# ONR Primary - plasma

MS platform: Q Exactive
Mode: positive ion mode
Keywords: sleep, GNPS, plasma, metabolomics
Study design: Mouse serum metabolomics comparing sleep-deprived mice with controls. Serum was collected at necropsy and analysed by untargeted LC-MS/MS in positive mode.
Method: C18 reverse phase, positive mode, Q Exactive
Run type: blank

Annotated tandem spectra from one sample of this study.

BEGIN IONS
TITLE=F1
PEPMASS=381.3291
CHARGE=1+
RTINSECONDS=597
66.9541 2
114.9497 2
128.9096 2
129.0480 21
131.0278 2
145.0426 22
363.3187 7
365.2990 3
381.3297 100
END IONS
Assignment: Unassigned.

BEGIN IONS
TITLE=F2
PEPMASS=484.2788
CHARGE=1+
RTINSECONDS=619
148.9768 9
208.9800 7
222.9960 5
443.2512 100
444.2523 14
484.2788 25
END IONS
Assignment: Unassigned.

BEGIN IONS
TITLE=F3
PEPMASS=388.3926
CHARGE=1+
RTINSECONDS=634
58.0656 17 C3H8N+
89.0597 5
91.0543 40 C7H7+
133.0858 4
296.3311 21 C20H42N+ (C7H8 lost)
388.3940 100 C27H50N+ (precursor)
END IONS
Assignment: N-Benzyldimethylstearyl ammonium, CCCCCCCCCCCCCCCCCC[N+](C)(C)Cc1ccccc1 or a close isomer (C27H50N, [M]+). Class: Benzene and substituted derivatives. Estimated probability 0.96.
Candidates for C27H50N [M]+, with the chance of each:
- N-Benzyldimethylstearyl ammonium, CCCCCCCCCCCCCCCCCC[N+](C)(C)Cc1ccccc1: 0.96
- other: 0.04

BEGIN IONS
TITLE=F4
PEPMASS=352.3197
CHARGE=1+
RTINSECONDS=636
57.0704 23 C4H9+
67.0546 50 C5H7+
69.0702 28 C5H9+
81.0700 83 C6H9+
83.0856 30 C6H11+
93.0699 17 C7H9+
95.0856 100 C7H11+
97.1013 27 C7H13+
109.1012 64 C8H13+
121.1013 30 C9H13+
123.1168 31 C9H15+
135.1170 21 C10H15+
317.2844 24 C22H37O+ (H2O + NH3 lost)
335.2943 74 C22H39O2+ (NH3 lost)
END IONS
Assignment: Composition C22H42NO2+; not identified further. Estimated probability 1.00.

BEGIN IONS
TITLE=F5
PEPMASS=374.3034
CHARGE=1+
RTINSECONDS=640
81.0700 1 C6H9+
99.0802 1 C6H11O+
252.0366 1
374.3032 100 C22H41NNaO2+ (precursor)
END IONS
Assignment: Composition C22H41NNaO2+; not identified further. This ion alone may not settle the call. Estimated probability 0.98.

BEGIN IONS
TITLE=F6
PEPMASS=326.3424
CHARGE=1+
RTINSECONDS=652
57.0704 7 C4H9+
71.0859 5 C5H11+
74.0603 8 C3H8NO+
88.0759 9 C4H10NO+
89.0600 5
95.0856 4 C7H11+
261.8947 4
284.2947 100 C18H38NO+ (C3H6 lost)
285.2979 55
326.3415 52 C21H44NO+ (precursor)
END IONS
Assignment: Composition C21H44NO+; not identified further. Estimated probability 0.98.

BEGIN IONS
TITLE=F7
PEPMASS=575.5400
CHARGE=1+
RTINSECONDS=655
57.0703 57 C4H9+
67.0545 44 C5H7+
69.0702 45 C5H9+
71.0859 36 C5H11+
81.0701 100 C6H9+
83.0858 71 C6H11+
95.0855 100 C7H11+
97.1012 38 C7H13+
107.0855 19 C8H11+
109.1012 69 C8H13+
121.1011 38 C9H13+
123.1166 41 C9H15+
135.1169 39 C10H15+
321.3152 45 C22H41O+
END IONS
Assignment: Best ion formula, uncertain: C38H71O3+. Estimated probability 0.72.

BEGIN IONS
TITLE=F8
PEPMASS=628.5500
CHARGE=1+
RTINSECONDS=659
57.0704 46 C4H9+
69.0702 13 C5H9+
71.0494 30 C4H7O+
71.0859 61 C5H11+
81.0703 27 C6H9+
83.0859 38 C6H11+
85.1012 18 C6H13+
95.0857 55 C7H11+
97.1011 14 C7H13+
109.1013 32 C8H13+
309.2791 100 C20H37O2+
355.2827 81
383.3157 65 C23H43O4+
523.4700 36
END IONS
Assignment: Likely formula C37H70O6 ([M+NH4]+, ion C37H74NO6+). Class: Glycerolipids. Estimated probability 0.95.

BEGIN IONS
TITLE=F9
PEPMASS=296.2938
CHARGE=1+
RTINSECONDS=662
57.0704 36 C4H9+
69.0702 48 C5H9+
71.0858 27 C5H11+
81.0700 36 C6H9+
83.0857 41 C6H11+
95.0855 26 C7H11+
97.1012 35 C7H13+
109.1012 23 C8H13+
121.1013 23 C9H13+
135.1166 20 C10H15+
149.1324 27 C11H17+
256.2636 100 C16H34NO+ (C3H4 lost)
279.2695 22
296.2942 76 C19H38NO+ (precursor)
END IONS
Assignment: Composition C19H38NO+; not identified further. Estimated probability 0.99.

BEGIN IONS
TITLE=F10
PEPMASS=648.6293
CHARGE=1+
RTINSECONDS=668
57.0703 9 C4H9+
60.0449 100 C2H6NO+
71.0856 7 C5H11+
81.0700 10 C6H9+
83.0856 6 C6H11+
95.0856 19 C7H11+
123.1162 6 C9H15+
262.2508 5
263.2363 10 C18H31O+
264.2687 7 C18H34N+
280.2633 41 C18H34NO+
298.2751 8 C18H36NO2+
341.1203 6
612.7732 5
END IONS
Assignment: Composition C42H82NO3+; not identified further. Estimated probability 0.99.

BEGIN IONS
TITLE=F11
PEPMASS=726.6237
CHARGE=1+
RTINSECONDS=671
57.0704 26 C4H9+
67.0546 15 C5H7+
69.0702 13 C5H9+
71.0859 23 C5H11+
81.0701 24 C6H9+
83.0858 19 C6H11+
85.1013 12 C6H13+
95.0856 100 C7H11+
97.1010 17 C7H13+
103.0389 9 C4H7O3+
109.1012 21 C8H13+
123.1168 11 C9H15+
453.3564 78 C27H49O5+
551.5024 25 C35H67O4+
END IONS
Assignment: Best ion formula, uncertain: C43H84NO7+.
